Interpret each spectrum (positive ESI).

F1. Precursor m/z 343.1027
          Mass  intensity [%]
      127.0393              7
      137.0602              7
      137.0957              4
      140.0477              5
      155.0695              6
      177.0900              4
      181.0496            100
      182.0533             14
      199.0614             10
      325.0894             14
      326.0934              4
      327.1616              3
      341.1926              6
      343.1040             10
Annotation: Composition C15H19O9+; not identified further. RT 196 s.
Annotated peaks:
- 127.0393 = C6H7O3+
- 137.0602 = C8H9O2+
- 137.0957 = C9H13O+
- 155.0695 = C8H11O3+
- 177.0900 = C11H13O2+
- 181.0496 = C9H9O4+
- 199.0614 = C9H11O5+
- 325.0894 = C15H17O8+ (H2O lost)
- 343.1040 = C15H19O9+ (precursor)

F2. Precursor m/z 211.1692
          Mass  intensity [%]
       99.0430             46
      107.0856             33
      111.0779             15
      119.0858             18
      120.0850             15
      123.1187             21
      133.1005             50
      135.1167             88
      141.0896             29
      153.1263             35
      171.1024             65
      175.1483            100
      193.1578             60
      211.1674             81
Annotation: Composition C13H23O2+; not identified further. RT 253 s.
Annotated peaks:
- 99.0430 = C5H7O2+
- 107.0856 = C8H11+
- 133.1005 = C10H13+ (C3H10O2 lost)
- 135.1167 = C10H15+ (C3H8O2 lost)
- 141.0896 = C8H13O2+ (C5H10 lost)
- 153.1263 = C10H17O+ (C3H6O lost)
- 175.1483 = C13H19+ (2 H2O lost)
- 193.1578 = C13H21O+ (H2O lost)
- 211.1674 = C13H23O2+ (precursor)

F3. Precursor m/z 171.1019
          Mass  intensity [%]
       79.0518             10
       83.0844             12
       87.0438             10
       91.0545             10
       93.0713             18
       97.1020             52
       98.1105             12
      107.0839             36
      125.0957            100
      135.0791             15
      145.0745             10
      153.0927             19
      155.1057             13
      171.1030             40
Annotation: Composition C9H15O3+; not identified further. RT 201 s.
Annotated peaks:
- 83.0844 = C6H11+ (C3H4O3 lost)
- 87.0438 = C4H7O2+ (C5H8O lost)
- 91.0545 = C7H7+ (C2H8O3 lost)
- 97.1020 = C7H13+ (C2H2O3 lost)
- 125.0957 = C8H13O+ (CH2O2 lost)
- 135.0791 = C9H11O+ (2 H2O lost)
- 171.1030 = C9H15O3+ (precursor)

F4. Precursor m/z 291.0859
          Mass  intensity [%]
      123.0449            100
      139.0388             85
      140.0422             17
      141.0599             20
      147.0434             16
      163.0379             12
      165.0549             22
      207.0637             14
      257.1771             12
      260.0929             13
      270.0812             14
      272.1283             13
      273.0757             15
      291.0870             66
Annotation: Composition C15H15O6+; not identified further. RT 146 s.
Possible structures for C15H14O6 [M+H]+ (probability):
- epicatechin, Oc1cc(O)c2c(c1)OC(c1ccc(O)c(O)c1)C(O)C2, p=0.24
- none of these, p=0.76
Annotated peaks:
- 123.0449 = C7H7O2+
- 139.0388 = C7H7O3+
- 147.0434 = C9H7O2+
- 163.0379 = C9H7O3+
- 165.0549 = C9H9O3+
- 207.0637 = C11H11O4+ (C4H4O2 lost)
- 273.0757 = C15H13O5+ (H2O lost)
- 291.0870 = C15H15O6+ (precursor)

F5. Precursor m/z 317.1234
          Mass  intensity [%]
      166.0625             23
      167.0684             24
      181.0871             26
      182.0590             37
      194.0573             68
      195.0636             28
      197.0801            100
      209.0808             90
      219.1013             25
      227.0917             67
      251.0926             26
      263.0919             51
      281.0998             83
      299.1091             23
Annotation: Likely formula C14H20O8 ([M+H]+, ion C14H21O8+). RT 162 s.
Annotated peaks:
- 166.0625 = C9H10O3+•
- 181.0871 = C10H13O3+
- 194.0573 = C10H10O4+•
- 195.0636 = C10H11O4+
- 197.0801 = C10H13O4+
- 209.0808 = C11H13O4+
- 219.1013 = C13H15O3+ (CH6O5 lost)
- 227.0917 = C11H15O5+ (C3H6O3 lost)
- 251.0926 = C13H15O5+ (CH6O3 lost)
- 263.0919 = C14H15O5+ (3 H2O lost)
- 281.0998 = C14H17O6+ (2 H2O lost)

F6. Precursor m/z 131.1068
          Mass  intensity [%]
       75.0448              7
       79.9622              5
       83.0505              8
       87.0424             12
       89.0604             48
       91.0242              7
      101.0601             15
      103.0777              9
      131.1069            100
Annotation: Likely formula C7H14O2 ([M+H]+, ion C7H15O2+). Likely class: Fatty Acyls. RT 264 s.
Possible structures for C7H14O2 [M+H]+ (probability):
- Heptanoate, CCCCCCC(=O)O, p=0.27
- 2-methylhexanoic acid, CCCCC(C)C(=O)O, p=0.10
- CCCC(C)CC(=O)O, p=0.07
- CCC(C)CCC(=O)O, p=0.06
- Methyl hexanoate, CCCCCC(=O)OC, p=0.06
- none of these, p=0.44
Annotated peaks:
- 75.0448 = C3H7O2+ (C4H8 lost)
- 101.0601 = C5H9O2+ (C2H6 lost)
- 131.1069 = C7H15O2+ (precursor)

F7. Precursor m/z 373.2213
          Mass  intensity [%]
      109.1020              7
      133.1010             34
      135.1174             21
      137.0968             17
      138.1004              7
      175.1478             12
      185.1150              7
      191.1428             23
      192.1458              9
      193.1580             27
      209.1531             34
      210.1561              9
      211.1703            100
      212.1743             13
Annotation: Likely formula C19H32O7 ([M+H]+, ion C19H33O7+). RT 194 s.
Annotated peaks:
- 109.1020 = C8H13+
- 133.1010 = C10H13+
- 135.1174 = C10H15+
- 137.0968 = C9H13O+
- 175.1478 = C13H19+
- 191.1428 = C13H19O+
- 193.1580 = C13H21O+
- 209.1531 = C13H21O2+
- 211.1703 = C13H23O2+

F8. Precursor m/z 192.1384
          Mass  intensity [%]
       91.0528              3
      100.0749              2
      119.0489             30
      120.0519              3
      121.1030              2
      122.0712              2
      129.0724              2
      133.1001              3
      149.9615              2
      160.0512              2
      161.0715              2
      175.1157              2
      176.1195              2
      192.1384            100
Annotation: Composition C12H18NO+; not identified further. RT 269 s.
Annotated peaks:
- 100.0749 = C5H10NO+ (C7H8 lost)
- 119.0489 = C8H7O+ (C4H11N lost)
- 133.1001 = C10H13+ (C2H5NO lost)
- 192.1384 = C12H18NO+ (precursor)

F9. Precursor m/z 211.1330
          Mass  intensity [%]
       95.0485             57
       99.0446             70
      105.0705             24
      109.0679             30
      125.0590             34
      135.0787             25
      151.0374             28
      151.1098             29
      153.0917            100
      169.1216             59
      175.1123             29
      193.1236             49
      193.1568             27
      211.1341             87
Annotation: Composition C12H19O3+; not identified further. RT 166 s.
Annotated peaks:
- 95.0485 = C6H7O+
- 99.0446 = C5H7O2+
- 105.0705 = C8H9+
- 125.0590 = C7H9O2+ (C5H10O lost)
- 153.0917 = C9H13O2+ (C3H6O lost)
- 169.1216 = C10H17O2+ (C2H2O lost)
- 175.1123 = C12H15O+ (2 H2O lost)
- 193.1236 = C12H17O2+ (H2O lost)
- 211.1341 = C12H19O3+ (precursor)

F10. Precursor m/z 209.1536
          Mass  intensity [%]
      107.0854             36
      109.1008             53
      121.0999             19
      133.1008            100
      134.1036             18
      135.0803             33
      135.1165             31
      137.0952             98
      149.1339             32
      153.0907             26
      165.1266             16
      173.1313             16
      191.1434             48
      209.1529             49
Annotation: Composition C13H21O2+; not identified further. RT 232 s.
Annotated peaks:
- 107.0854 = C8H11+
- 109.1008 = C8H13+
- 121.0999 = C9H13+ (C4H8O2 lost)
- 133.1008 = C10H13+ (C3H8O2 lost)
- 135.0803 = C9H11O+ (C4H10O lost)
- 135.1165 = C10H15+ (C3H6O2 lost)
- 137.0952 = C9H13O+ (C4H8O lost)
- 153.0907 = C9H13O2+ (C4H8 lost)
- 165.1266 = C11H17O+ (C2H4O lost)
- 173.1313 = C13H17+ (2 H2O lost)
- 191.1434 = C13H19O+ (H2O lost)
- 209.1529 = C13H21O2+ (precursor)

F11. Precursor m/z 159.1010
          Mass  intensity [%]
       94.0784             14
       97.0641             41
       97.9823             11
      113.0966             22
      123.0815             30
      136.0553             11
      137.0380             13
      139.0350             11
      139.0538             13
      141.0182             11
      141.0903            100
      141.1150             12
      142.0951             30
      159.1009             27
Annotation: Composition C8H15O3+; not identified further. RT 115 s.
Annotated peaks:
- 97.0641 = C6H9O+ (C2H6O2 lost)
- 113.0966 = C7H13O+ (CH2O2 lost)
- 123.0815 = C8H11O+ (2 H2O lost)
- 141.0903 = C8H13O2+ (H2O lost)
- 159.1009 = C8H15O3+ (precursor)

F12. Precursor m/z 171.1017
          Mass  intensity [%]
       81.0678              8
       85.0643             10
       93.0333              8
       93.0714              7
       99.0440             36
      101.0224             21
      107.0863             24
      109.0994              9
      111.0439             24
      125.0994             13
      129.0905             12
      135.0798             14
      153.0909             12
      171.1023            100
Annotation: Likely formula C9H14O3 ([M+H]+, ion C9H15O3+). RT 251 s.
Annotated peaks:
- 85.0643 = C5H9O+ (C4H6O2 lost)
- 93.0333 = C6H5O+ (C3H10O2 lost)
- 99.0440 = C5H7O2+ (C4H8O lost)
- 101.0224 = C4H5O3+ (C5H10 lost)
- 107.0863 = C8H11+ (CH2O2 + H2O lost)
- 111.0439 = C6H7O2+ (C3H8O lost)
- 129.0905 = C7H13O2+ (C2H2O lost)
- 135.0798 = C9H11O+ (2 H2O lost)
- 153.0909 = C9H13O2+ (H2O lost)
- 171.1023 = C9H15O3+ (precursor)

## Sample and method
Source given for the study: environmental samples
Instrument: maXis
This injection: material: house surface swab; setting: houses along an urbanization gradient, Amazon
Title: Amazon urbanization - housing analysis
